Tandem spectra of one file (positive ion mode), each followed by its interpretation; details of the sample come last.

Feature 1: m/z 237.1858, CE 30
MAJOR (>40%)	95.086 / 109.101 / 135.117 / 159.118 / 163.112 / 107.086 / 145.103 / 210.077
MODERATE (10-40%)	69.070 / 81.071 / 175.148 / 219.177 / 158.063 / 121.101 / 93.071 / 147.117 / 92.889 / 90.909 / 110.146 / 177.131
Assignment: Ion formula C15H25O2+; adduct and structure open. Confidence 1.00. tR 5.6 min.
Peaks:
175.148 C13H19+ loss of C2H6O2
163.112 C11H15O+ loss of C4H10O
159.118 C12H15+ loss of C3H10O2
147.117 C11H15+ loss of C4H10O2
135.117 C10H15+
121.101 C9H13+
109.101 C8H13+
107.086 C8H11+
95.086 C7H11+
93.071 C7H9+
81.071 C6H9+
69.070 C5H9+

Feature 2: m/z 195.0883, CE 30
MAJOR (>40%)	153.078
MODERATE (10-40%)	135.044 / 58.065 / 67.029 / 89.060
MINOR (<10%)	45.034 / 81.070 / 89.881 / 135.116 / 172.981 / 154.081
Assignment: Ion formula C8H11N4O2+; adduct and structure open. Confidence 0.93. tR 5.6 min.
Peaks:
153.078 C6H9N4O+ loss of C2H2O
81.070 C6H9+
67.029 C3H3N2+
58.065 C3H8N+
45.034 C2H5O+

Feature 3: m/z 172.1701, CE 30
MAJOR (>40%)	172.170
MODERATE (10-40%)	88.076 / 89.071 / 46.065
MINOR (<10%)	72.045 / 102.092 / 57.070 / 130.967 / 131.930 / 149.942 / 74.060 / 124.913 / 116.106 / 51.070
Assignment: Likely formula C10H21NO ([M+H]+, ion C10H22NO+). Confidence 0.99. tR 5.7 min.
Candidates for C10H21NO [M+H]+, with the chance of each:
Decanamide, CCCCCCCCCC(N)=O 0.35
not listed 0.65
Peaks:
172.170 C10H22NO+ precursor
102.092 C5H12NO+ loss of C5H10
88.076 C4H10NO+ loss of C6H12
74.060 C3H8NO+ loss of C7H14
72.045 C3H6NO+
57.070 C4H9+
46.065 C2H8N+

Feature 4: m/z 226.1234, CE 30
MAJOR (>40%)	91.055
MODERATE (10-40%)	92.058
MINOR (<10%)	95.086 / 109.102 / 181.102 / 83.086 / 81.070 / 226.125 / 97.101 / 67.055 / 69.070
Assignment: Ion formula C15H16NO+; adduct and structure open. Confidence 1.00. tR 5.7 min.
Peaks:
226.125 C15H16NO+ precursor
181.102 C14H13+ loss of CH3NO
95.086 C7H11+
91.055 C7H7+
83.086 C6H11+
81.070 C6H9+

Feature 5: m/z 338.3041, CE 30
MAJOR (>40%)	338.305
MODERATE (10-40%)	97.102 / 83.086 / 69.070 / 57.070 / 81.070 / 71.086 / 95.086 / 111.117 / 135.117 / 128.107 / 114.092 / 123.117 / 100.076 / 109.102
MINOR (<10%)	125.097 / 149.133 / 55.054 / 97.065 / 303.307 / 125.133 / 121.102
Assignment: Ion formula C19H41NNaO2+; adduct and structure open. Another ion of the same compound would help confirm this. Confidence 0.98. tR 5.7 min.
Peaks:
338.305 C19H41NNaO2+ precursor
149.133 C11H17+
135.117 C10H15+
128.107 C7H14NO+
125.133 C9H17+
125.097 C8H13O+
123.117 C9H15+
121.102 C9H13+
114.092 C6H12NO+
111.117 C8H15+
109.102 C8H13+
100.076 C5H10NO+
97.102 C7H13+
97.065 C6H9O+
95.086 C7H11+
83.086 C6H11+
81.070 C6H9+
71.086 C5H11+
69.070 C5H9+
57.070 C4H9+
55.054 C4H7+

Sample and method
MS platform: Thermo Orbitrap Exploris 120
Run details: method: positive ion mode; group: thermophile; strain: isolate FR1; treatment: thermophilic isolate inoculated, 55 C for 48 hours; material: sterilized milk culture; chromatography: Reversed phase; ACQUITY UPLC HSS T3 (150 x 2.1mm,1.8um)
Dataset: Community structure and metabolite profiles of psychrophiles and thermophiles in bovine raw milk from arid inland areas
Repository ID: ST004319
